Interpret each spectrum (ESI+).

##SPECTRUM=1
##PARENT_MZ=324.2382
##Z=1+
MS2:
75.044(2); 87.081(2);
97.065(24) "C6H9O+"; 115.075(100) "C6H11O2+";
117.091(19) "C6H13O2+"; 173.117(4);
175.133(4) "C9H19O3+"; 289.144(3);
289.202(3); 307.154(3)
//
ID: Ion C15H34NO6+, likely [M+NH4]+ of C15H30O6; structure open. Confidence 1.00. Eluted at 5.6 min.

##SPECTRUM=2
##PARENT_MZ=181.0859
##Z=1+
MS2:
81.034(3) "C5H5O+"; 93.070(3) "C7H9+ (C3H4O3 lost)";
95.049(15) "C6H7O+ (C4H6O2 lost)"; 99.044(5) "C5H7O2+ (C5H6O lost)";
107.086(3) "C8H11+ (C2H2O3 lost)"; 121.065(2);
121.101(6); 123.044(100) "C7H7O2+ (C3H6O lost)";
123.080(28) "C8H11O+ (C2H2O2 lost)"; 135.080(3) "C9H11O+ (CH2O2 lost)";
135.117(3); 139.075(6) "C8H11O2+ (C2H2O lost)";
163.075(3) "C10H11O2+ (H2O lost)"; 163.112(3);
181.086(12) "C10H13O3+ precursor"
//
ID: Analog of Vanillin (COc1cc(C=O)ccc1O); mass difference +28.0313, +C2H4. That gives C10H12O3 ([M+H]+). The formula is firmer than the structure. Eluted at 5.5 min.

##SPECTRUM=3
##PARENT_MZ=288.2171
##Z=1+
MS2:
81.070(12) "C6H9+"; 85.065(11) "C5H9O+";
93.070(8) "C7H9+"; 95.049(12) "C6H7O+";
95.086(9) "C7H11+"; 97.065(8) "C6H9O+";
109.101(14) "C8H13+"; 121.101(18) "C9H13+";
139.112(41) "C9H15O+"; 155.107(8) "C9H15O2+";
156.139(29) "C9H18NO+"; 157.122(12) "C9H17O2+";
167.107(10); 173.118(8) "C9H17O3+";
174.149(100) "C9H20NO2+"; 203.143(9) "C14H19O+ (CH11NO3 lost)";
221.118(9); 221.154(13) "C14H21O2+ (CH9NO2 lost)";
235.133(9); 239.128(11);
239.164(37) "C14H23O3+ (CH7NO lost)"; 253.144(12)
//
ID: Ion formula C15H30NO4+; adduct and structure open. Confidence 0.99. Eluted at 5.9 min.

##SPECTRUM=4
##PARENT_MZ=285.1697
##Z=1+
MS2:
93.070(31) "C7H9+"; 95.086(19) "C7H11+";
107.086(17) "C8H11+"; 119.086(19) "C9H11+";
121.101(47) "C9H13+"; 123.080(23) "C8H11O+";
137.096(17) "C9H13O+"; 139.075(39) "C8H11O2+";
149.096(20) "C10H13O+"; 163.112(21) "C11H15O+";
165.091(52) "C10H13O2+"; 175.148(19) "C13H19+";
181.122(100) "C11H17O2+"; 183.102(25) "C10H15O3+";
195.138(36) "C12H19O2+ (C3H6O3 lost)"; 203.143(78) "C14H19O+ (CH6O4 lost)";
211.096(44) "C11H15O4+ (C4H10O lost)"; 221.154(58) "C14H21O2+ (CH2O2 + H2O lost)";
227.128(23) "C12H19O4+ (C3H6O lost)"; 231.138(57) "C15H19O2+ (3 H2O lost)";
249.149(68) "C15H21O3+ (2 H2O lost)"; 267.160(33) "C15H23O4+ (H2O lost)"
//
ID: Ion formula C15H25O5+; adduct and structure open. Confidence 1.00. Eluted at 5.7 min.

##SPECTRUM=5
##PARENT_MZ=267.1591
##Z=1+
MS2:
93.070(25) "C7H9+"; 99.044(56) "C5H7O2+";
107.086(35) "C8H11+"; 109.065(28) "C7H9O+";
119.086(31) "C9H11+"; 121.101(42) "C9H13+";
123.081(27) "C8H11O+"; 145.101(25) "C11H13+";
147.080(23) "C10H11O+"; 149.096(31) "C10H13O+";
161.096(24) "C11H13O+"; 165.091(39) "C10H13O2+";
175.148(27) "C13H19+ (C2H4O4 lost)"; 189.127(34) "C13H17O+ (C2H6O3 lost)";
191.107(37) "C12H15O2+ (C3H8O2 lost)"; 203.143(90) "C14H19O+ (CH2O2 + H2O lost)";
209.117(46) "C12H17O3+ (C3H6O lost)"; 221.154(42) "C14H21O2+ (CH2O2 lost)";
231.138(74) "C15H19O2+ (2 H2O lost)"; 249.112(23);
249.149(100) "C15H21O3+ (H2O lost)"; 267.159(39) "C15H23O4+ precursor"
//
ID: Ion formula C15H23O4+; adduct and structure open. Confidence 1.00. Eluted at 5.6 min.

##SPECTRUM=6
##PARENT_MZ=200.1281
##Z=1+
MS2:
89.060(35) "C4H9O2+"; 91.054(5) "C7H7+";
93.070(22) "C7H9+"; 95.049(21) "C6H7O+";
103.054(3); 105.070(3);
107.086(7) "C8H11+ (C2H7NO3 lost)"; 121.065(100) "C8H9O+ (C2H9NO2 lost)";
128.951(3); 133.101(33);
139.076(3); 150.128(17);
165.091(18) "C10H13O2+ (H2O + NH3 lost)"; 168.138(12);
181.989(2); 183.102(24) "C10H15O3+ (NH3 lost)"
//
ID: Ion formula C10H18NO3+; adduct and structure open. Confidence 1.00. Eluted at 5.6 min.

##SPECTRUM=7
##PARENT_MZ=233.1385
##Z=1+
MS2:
81.070(2); 83.049(10) "C5H7O+";
95.086(5) "C7H11+"; 97.065(7) "C6H9O+";
101.060(5) "C5H9O2+"; 105.070(11) "C8H9+";
111.044(58) "C6H7O2+"; 115.075(51) "C6H11O2+";
123.080(41) "C8H11O+"; 129.055(30) "C6H9O3+";
133.065(5) "C9H9O+"; 143.070(53) "C7H11O3+ (C4H10O2 lost)";
147.065(2); 151.075(100) "C9H11O2+ (C2H10O3 lost)";
161.081(55) "C7H13O4+ (C4H8O lost)"; 183.102(17) "C10H15O3+ (CH6O2 lost)";
215.128(4)
//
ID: Ion C11H21O5+, likely [M+H]+ of C11H20O5; structure open. Confidence 0.99. Eluted at 5.7 min.
Possible structures for C11H20O5 [M+H]+ (probability): 6-O-(4-hydroxybutyl) 1-O-methyl hexanedioate, COC(=O)CCCCC(=O)OCCCCO, p=0.15; 7-(4-hydroxybutoxy)-7-oxoheptanoic acid, O=C(O)CCCCCC(=O)OCCCCO, p=0.09; 7-(3-hydroxybutoxy)-7-oxoheptanoic acid, CC(O)CCOC(=O)CCCCCC(=O)O, p=0.04; not listed, p=0.72

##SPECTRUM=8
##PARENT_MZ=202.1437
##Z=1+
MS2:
79.054(9) "C6H7+"; 81.070(3);
83.086(10) "C6H11+"; 93.070(5) "C7H9+";
97.101(33) "C7H13+"; 107.086(33) "C8H11+ (C2H9NO3 lost)";
111.080(4) "C7H11O+ (C3H9NO2 lost)"; 121.101(3);
124.112(10) "C8H14N+ (C2H6O3 lost)"; 125.096(49) "C8H13O+ (C2H7NO2 lost)";
135.080(26) "C9H11O+ (CH9NO2 lost)"; 142.123(14) "C8H16NO+ (C2H4O2 lost)";
152.107(13) "C9H14NO+ (CH6O2 lost)"; 153.091(22) "C9H13O2+ (CH7NO lost)";
157.122(2); 167.107(7) "C10H15O2+ (H2O + NH3 lost)";
170.118(100) "C9H16NO2+ (CH4O lost)"; 171.102(3);
185.117(5) "C10H17O3+ (NH3 lost)"
//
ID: Ion formula C10H20NO3+; adduct and structure open. Confidence 1.00. Eluted at 5.7 min.

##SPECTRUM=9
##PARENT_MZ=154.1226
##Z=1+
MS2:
79.054(3); 81.070(5) "C6H9+ (C3H7NO lost)";
86.060(2); 91.054(17) "C7H7+ (C2H9NO lost)";
93.070(21) "C7H9+ (C2H7NO lost)"; 95.049(9) "C6H7O+ (C3H9N lost)";
95.086(100) "C7H11+ (C2H5NO lost)"; 96.053(9);
98.060(4) "C5H8NO+ (C4H8 lost)"; 100.076(4) "C5H10NO+ (C4H6 lost)";
109.101(52) "C8H13+ (CH3NO lost)"; 111.081(2);
112.076(4); 112.112(11) "C7H14N+ (C2H2O lost)";
119.086(25) "C9H11+ (H2O + NH3 lost)"; 134.097(2);
136.112(7) "C9H14N+ (H2O lost)"; 137.096(36) "C9H13O+ (NH3 lost)";
154.123(82) "C9H16NO+ precursor"
//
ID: Ion formula C9H16NO+; adduct and structure open. Confidence 1.00. Eluted at 5.9 min.

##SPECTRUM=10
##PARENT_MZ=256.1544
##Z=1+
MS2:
93.070(16) "C7H9+"; 95.049(48) "C6H7O+";
99.044(12) "C5H7O2+"; 101.060(36) "C5H9O2+";
109.065(18) "C7H9O+"; 111.081(12) "C7H11O+";
114.091(20); 127.076(16) "C7H11O2+";
129.055(17) "C6H9O3+"; 133.101(12) "C10H13+";
147.117(22) "C11H15+"; 149.060(38);
159.081(13) "C11H11O+ (C2H11NO3 lost)"; 161.096(18) "C11H13O+ (C2H9NO3 lost)";
175.112(33) "C12H15O+ (CH7NO3 lost)"; 179.107(20) "C11H15O2+ (C2H7NO2 lost)";
185.096(11) "C13H13O+ (H9NO3 lost)"; 193.122(46) "C12H17O2+ (CH5NO2 lost)";
203.107(96) "C13H15O2+ (2 H2O + NH3 lost)"; 203.143(11);
221.118(100) "C13H17O3+ (H2O + NH3 lost)"; 239.128(100) "C13H19O4+ (NH3 lost)"
//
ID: Ion formula C13H22NO4+; adduct and structure open. Confidence 1.00. Eluted at 5.8 min.

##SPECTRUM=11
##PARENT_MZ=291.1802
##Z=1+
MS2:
83.049(8) "C5H7O+"; 101.060(54) "C5H9O2+";
111.044(65) "C6H7O2+"; 129.055(96) "C6H9O3+";
147.065(100) "C6H11O4+"; 201.112(7) "C10H17O4+ (C4H10O2 lost)"
//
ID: Ion C14H27O6+, likely [M+H]+ of C14H26O6; structure open. Confidence 0.99. Eluted at 5.6 min.

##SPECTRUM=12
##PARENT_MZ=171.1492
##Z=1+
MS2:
89.071(4); 91.054(4);
93.070(3); 95.086(4) "C7H11+ (C2H8N2O lost)";
100.112(3); 109.101(23) "C8H13+ (CH6N2O lost)";
111.080(2); 111.117(3);
119.086(5); 136.112(4) "C9H14N+ (H2O + NH3 lost)";
137.096(7); 154.123(100) "C9H16NO+ (NH3 lost)";
171.149(15) "C9H19N2O+ precursor"
//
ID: Ion C9H19N2O+, likely [M+H]+ of C9H18N2O; structure open. Confidence 0.73. Eluted at 5.9 min.
Possible structures for C9H18N2O [M+H]+ (probability): 2-[1-(aminomethyl)cyclohexyl]acetamide, NCC1(CC(N)=O)CCCCC1, p=0.18; 7-(3-aminopropyl)azepan-2-one, NCCCC1CCCCC(=O)N1, p=0.03; not listed, p=0.79

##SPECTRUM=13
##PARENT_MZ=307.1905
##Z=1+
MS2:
83.086(49) "C6H11+"; 97.065(24) "C6H9O+";
107.086(63) "C8H11+"; 115.076(37) "C6H11O2+";
119.086(34) "C9H11+"; 135.080(31) "C9H11O+";
145.101(26) "C11H13+"; 159.117(52) "C12H15+";
165.091(22) "C10H13O2+"; 173.133(31) "C13H17+";
187.112(44) "C13H15O+"; 191.106(23) "C12H15O2+";
201.128(27) "C14H17O+"; 205.122(100) "C13H17O2+";
219.138(23) "C14H19O2+ (C4H8O2 lost)"; 233.117(33) "C14H17O3+ (C4H10O lost)";
243.175(26) "C17H23O+ (CH2O2 + H2O lost)"; 261.149(23) "C16H21O3+ (C2H6O lost)";
261.185(31) "C17H25O2+ (CH2O2 lost)"; 271.169(31) "C18H23O2+ (2 H2O lost)";
289.143(44); 289.180(30) "C18H25O3+ (H2O lost)"
//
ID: Ion formula C18H27O4+; adduct and structure open. Confidence 1.00. Eluted at 5.8 min.

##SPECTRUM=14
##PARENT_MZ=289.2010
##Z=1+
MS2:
81.070(8) "C6H9+"; 83.086(11) "C6H11+";
93.070(7) "C7H9+"; 95.086(7) "C7H11+";
107.086(74) "C8H11+"; 109.101(8) "C8H13+";
121.101(18) "C9H13+"; 123.117(97) "C9H15+";
125.096(56) "C8H13O+"; 135.117(6) "C10H15+";
139.075(12) "C8H11O2+"; 149.133(7) "C11H17+";
151.112(30) "C10H15O+"; 153.091(98) "C9H13O2+";
163.148(30) "C12H19+"; 169.122(100) "C10H17O2+";
171.102(75) "C9H15O3+"; 191.143(8) "C13H19O+ (C2H10O4 lost)";
195.138(8) "C12H19O2+ (C3H10O3 lost)"; 213.149(36) "C12H21O3+ (C3H8O2 lost)";
215.128(51) "C11H19O4+ (C4H10O lost)"; 253.180(19) "C15H25O3+ (2 H2O lost)"
//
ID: Ion C15H29O5+, likely [M+H]+ of C15H28O5; structure open. Confidence 0.91. Eluted at 5.5 min.

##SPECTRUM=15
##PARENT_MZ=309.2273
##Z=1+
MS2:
81.070(5) "C6H9+"; 93.070(4) "C7H9+";
97.065(5) "C6H9O+"; 99.044(5) "C5H7O2+";
99.081(7) "C6H11O+"; 101.096(4) "C6H13O+";
105.070(4); 107.086(4) "C8H11+";
109.065(6) "C7H9O+"; 115.075(10) "C6H11O2+";
117.091(100) "C6H13O2+"; 123.080(7) "C8H11O+";
125.060(4) "C7H9O2+"; 175.133(18) "C9H19O3+";
203.107(4); 245.118(5);
245.154(4); 249.111(5);
273.149(6); 291.124(6);
291.160(8); 309.225(7) "C15H33O6+ precursor"
//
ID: Ion C15H33O6+, likely [M+H]+ of C15H32O6; structure open. Confidence 0.98. Eluted at 5.7 min.

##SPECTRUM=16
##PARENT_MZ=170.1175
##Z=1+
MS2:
79.054(47) "C6H7+ (C3H9NO2 lost)"; 81.070(14) "C6H9+ (C3H7NO2 lost)";
83.049(4); 83.086(56) "C6H11+ (C3H5NO2 lost)";
86.060(12) "C4H8NO+ (C5H8O lost)"; 91.054(4) "C7H7+ (C2H9NO2 lost)";
93.070(20) "C7H9+ (C2H7NO2 lost)"; 97.101(100) "C7H13+ (C2H3NO2 lost)";
100.076(6) "C5H10NO+ (C4H6O lost)"; 100.112(13) "C6H14N+ (C3H2O2 lost)";
107.086(96) "C8H11+ (CH5NO2 lost)"; 108.089(4);
109.101(9) "C8H13+ (CH3NO2 lost)"; 111.080(5) "C7H11O+ (C2H5NO lost)";
117.070(5) "C9H9+ (2 H2O + NH3 lost)"; 124.112(49) "C8H14N+ (CH2O2 lost)";
125.096(87) "C8H13O+ (CH3NO lost)"; 135.080(41) "C9H11O+ (H2O + NH3 lost)";
142.123(27) "C8H16NO+ (CO lost)"; 152.106(13) "C9H14NO+ (H2O lost)";
153.091(17) "C9H13O2+ (NH3 lost)"; 170.118(57) "C9H16NO2+ precursor"
//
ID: Ion formula C9H16NO2+; adduct and structure open. Confidence 1.00. Eluted at 5.6 min.
Possible structures for C9H17NO3 [M+H-H2O]+ (probability): 9-amino-9-oxononanoic acid, NC(=O)CCCCCCCC(=O)O, p=0.10; not listed, p=0.90

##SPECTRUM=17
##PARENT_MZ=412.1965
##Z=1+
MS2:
229.122(14) "C15H17O2+"; 243.138(18) "C16H19O2+";
271.133(16) "C17H19O3+"; 285.149(26) "C18H21O3+";
289.144(18) "C17H21O4+"; 299.128(15) "C18H19O4+";
303.160(23) "C18H23O4+"; 313.144(42) "C19H21O4+ (CH9NO4 lost)";
313.180(13); 317.139(16) "C18H21O5+ (C2H9NO3 lost)";
331.117(13) "C18H19O6+ (C2H11NO2 lost)"; 331.154(66) "C19H23O5+ (CH7NO3 lost)";
335.150(14) "C18H23O6+ (C2H7NO2 lost)"; 341.139(23) "C20H21O5+ (H9NO3 lost)";
349.127(16); 349.165(35) "C19H25O6+ (CH5NO2 lost)";
359.149(59) "C20H23O6+ (2 H2O + NH3 lost)"; 359.186(20);
377.121(20); 377.160(100) "C20H25O7+ (H2O + NH3 lost)";
395.131(18); 395.173(58)
//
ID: Ion C20H30NO8+, likely [M+NH4]+ of C20H26O8; structure open. Confidence 0.98. Eluted at 5.5 min.

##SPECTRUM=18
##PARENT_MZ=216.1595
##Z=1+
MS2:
79.054(3) "C6H7+"; 81.070(5) "C6H9+";
93.070(7) "C7H9+"; 95.086(5) "C7H11+";
97.065(7) "C6H9O+"; 100.076(3) "C5H10NO+";
107.086(10) "C8H11+"; 109.101(3) "C8H13+";
111.080(3) "C7H11O+"; 111.117(3) "C8H15+";
114.091(3); 121.101(4);
135.117(35) "C10H15+ (CH7NO3 lost)"; 145.101(3);
152.143(30) "C10H18N+ (CH2O2 + H2O lost)"; 153.127(18) "C10H17O+ (CH5NO2 lost)";
163.112(7) "C11H15O+ (2 H2O + NH3 lost)"; 170.154(10) "C10H20NO+ (CH2O2 lost)";
180.138(17) "C11H18NO+ (2 H2O lost)"; 181.122(8) "C11H17O2+ (H2O + NH3 lost)";
198.149(100) "C11H20NO2+ (H2O lost)"; 199.133(3) "C11H19O3+ (NH3 lost)"
//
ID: Level 3: related to the [M+H]+ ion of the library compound, CCCC(C)CC(CN)CC(=O)O, with +CO (+27.9949 Da). So [M+H]+ of C11H21NO3. The link is tentative. Eluted at 5.9 min.

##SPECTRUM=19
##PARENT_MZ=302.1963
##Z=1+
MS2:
85.065(9) "C5H9O+"; 99.044(10) "C5H7O2+";
107.086(6) "C8H11+"; 121.101(9) "C9H13+";
123.081(10) "C8H11O+"; 141.091(6) "C8H13O2+";
149.096(8) "C10H13O+"; 163.112(7) "C11H15O+";
165.091(9) "C10H13O2+"; 167.107(16) "C10H15O2+";
181.122(11) "C11H17O2+"; 189.128(11) "C13H17O+";
191.107(13) "C12H15O2+"; 193.086(7);
203.143(21) "C14H19O+ (CH9NO4 lost)"; 207.138(10) "C13H19O2+ (C2H9NO3 lost)";
209.117(57) "C12H17O3+ (C3H11NO2 lost)"; 221.154(7) "C14H21O2+ (CH7NO3 lost)";
227.128(11) "C12H19O4+ (C3H9NO lost)"; 231.138(23) "C15H19O2+ (H9NO3 lost)";
249.149(100) "C15H21O3+ (2 H2O + NH3 lost)"; 267.159(87) "C15H23O4+ (H2O + NH3 lost)"
//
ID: Ion formula C15H28NO5+; adduct and structure open. Confidence 1.00. Eluted at 5.5 min.

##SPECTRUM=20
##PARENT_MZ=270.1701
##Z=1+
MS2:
82.065(100) "C5H8N+"; 83.049(22) "C5H7O+";
97.065(4) "C6H9O+"; 99.044(5) "C5H7O2+";
100.076(53) "C5H10NO+"; 107.086(5) "C8H11+";
123.044(15) "C7H7O2+"; 125.060(4);
125.096(4) "C8H13O+"; 189.091(12) "C12H13O2+ (C2H11NO2 lost)";
189.127(4); 193.086(18) "C11H13O3+ (C3H11NO lost)";
207.102(12) "C12H15O3+ (C2H9NO lost)"; 217.087(8);
217.122(6) "C14H17O2+ (2 H2O + NH3 lost)"; 234.150(5);
235.097(49); 235.132(12) "C14H19O3+ (H2O + NH3 lost)";
252.161(8); 253.108(33);
253.144(6) "C14H21O4+ (NH3 lost)"; 270.171(4) "C14H24NO4+ precursor"
//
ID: Ion formula C14H24NO4+; adduct and structure open. Confidence 0.98. Eluted at 5.6 min.

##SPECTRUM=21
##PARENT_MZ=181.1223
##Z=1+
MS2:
79.054(7) "C6H7+"; 81.070(5) "C6H9+";
83.049(6) "C5H7O+ (C6H10O lost)"; 93.070(20) "C7H9+ (C4H8O2 lost)";
95.049(11) "C6H7O+ (C5H10O lost)"; 95.086(12) "C7H11+ (C4H6O2 lost)";
99.044(8) "C5H7O2+ (C6H10 lost)"; 105.070(10) "C8H9+ (C3H8O2 lost)";
107.086(18) "C8H11+ (C3H6O2 lost)"; 111.080(6) "C7H11O+ (C4H6O lost)";
119.086(8) "C9H11+ (C2H6O2 lost)"; 121.065(9) "C8H9O+ (C3H8O lost)";
121.101(100) "C9H13+ (C2H4O2 lost)"; 123.044(14) "C7H7O2+ (C4H10 lost)";
123.080(52) "C8H11O+ (C3H6O lost)"; 135.081(7) "C9H11O+ (C2H6O lost)";
135.117(19) "C10H15+ (CH2O2 lost)"; 139.075(14) "C8H11O2+ (C3H6 lost)";
145.101(12) "C11H13+ (2 H2O lost)"; 163.076(6);
163.112(59) "C11H15O+ (H2O lost)"; 181.122(59) "C11H17O2+ precursor"
//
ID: Ion formula C11H17O2+; adduct and structure open. Confidence 1.00. Eluted at 5.7 min.

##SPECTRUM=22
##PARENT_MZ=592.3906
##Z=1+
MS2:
81.070(12) "C6H9+"; 83.086(3);
87.044(17) "C4H7O2+"; 89.060(100) "C4H9O2+";
99.081(24) "C6H11O+"; 107.070(2);
113.096(3); 131.070(4) "C6H11O3+";
133.086(82) "C6H13O3+"; 143.107(18) "C8H15O2+";
151.096(5) "C6H15O4+"; 177.112(16) "C8H17O4+";
187.133(9) "C10H19O3+"; 195.123(5) "C8H19O5+";
231.159(7) "C12H23O4+"; 239.149(5) "C10H23O6+";
337.223(3); 575.364(9) "C26H55O13+ (NH3 lost)"
//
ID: Ion C26H58NO13+, likely [M+NH4]+ of C26H54O13; structure open. Confidence 0.99. Eluted at 5.5 min.

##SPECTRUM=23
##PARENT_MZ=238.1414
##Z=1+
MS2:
81.070(1); 93.070(1);
95.049(1); 95.086(2) "C7H11+";
99.044(5) "C5H7O2+"; 105.070(1);
119.086(8) "C9H11+"; 123.081(13) "C8H11O+";
127.075(1); 137.096(1);
139.076(1); 140.079(1);
145.023(1); 147.081(6) "C10H11O+ (CH10NNaO2 lost)";
155.107(2) "C9H15O2+ (C2H6NNaO lost)"; 165.091(18) "C10H13O2+ (CH8NNaO lost)";
183.102(34) "C10H15O3+ (CH6NNa lost)"; 185.108(1);
203.065(7); 220.136(1);
221.076(8); 238.142(100) "C11H21NNaO3+ precursor"
//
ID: Ion formula C11H21NNaO3+; adduct and structure open. Another ion of the same compound would help confirm this. Confidence 0.95. Eluted at 5.9 min.

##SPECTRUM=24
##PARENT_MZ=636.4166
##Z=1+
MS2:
81.070(6) "C6H9+"; 87.044(15) "C4H7O2+";
89.060(100) "C4H9O2+"; 99.080(21) "C6H11O+";
103.075(4); 113.096(3);
131.070(4) "C6H11O3+"; 133.086(69) "C6H13O3+";
143.107(6) "C8H15O2+"; 175.097(2);
177.112(14) "C8H17O4+"; 187.133(2);
195.123(3); 221.139(2);
239.149(3); 283.175(3);
327.201(2); 619.391(11) "C28H59O14+ (NH3 lost)"
//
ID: Ion C28H62NO14+, likely [M+NH4]+ of C28H58O14; structure open. Confidence 0.99. Eluted at 5.5 min.

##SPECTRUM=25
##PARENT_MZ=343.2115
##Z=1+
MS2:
93.070(36) "C7H9+"; 107.086(43) "C8H11+";
139.075(73) "C8H11O2+"; 149.096(54) "C10H13O+";
159.117(39) "C12H15+"; 179.107(100) "C11H15O2+";
195.138(60) "C12H19O2+"; 203.143(39);
205.122(73); 217.159(65) "C15H21O+";
221.154(77) "C14H21O2+"; 225.112(44) "C12H17O4+";
233.117(38); 241.144(35) "C13H21O4+";
245.154(52) "C16H21O2+ (C2H10O4 lost)"; 249.149(41) "C15H21O3+ (C3H10O3 lost)";
251.128(68); 261.185(39) "C17H25O2+ (CH6O4 lost)";
263.165(47) "C16H23O3+ (C2H8O3 lost)"; 267.159(41) "C15H23O4+ (C3H8O2 lost)";
289.180(61) "C18H25O3+ (3 H2O lost)"; 307.190(47) "C18H27O4+ (2 H2O lost)"
//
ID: Ion C18H31O6+, likely [M+H]+ of C18H30O6; structure open. Confidence 0.91. Eluted at 5.6 min.

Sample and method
Source given for the study: environmental samples
Instrument: Q Exactive
Study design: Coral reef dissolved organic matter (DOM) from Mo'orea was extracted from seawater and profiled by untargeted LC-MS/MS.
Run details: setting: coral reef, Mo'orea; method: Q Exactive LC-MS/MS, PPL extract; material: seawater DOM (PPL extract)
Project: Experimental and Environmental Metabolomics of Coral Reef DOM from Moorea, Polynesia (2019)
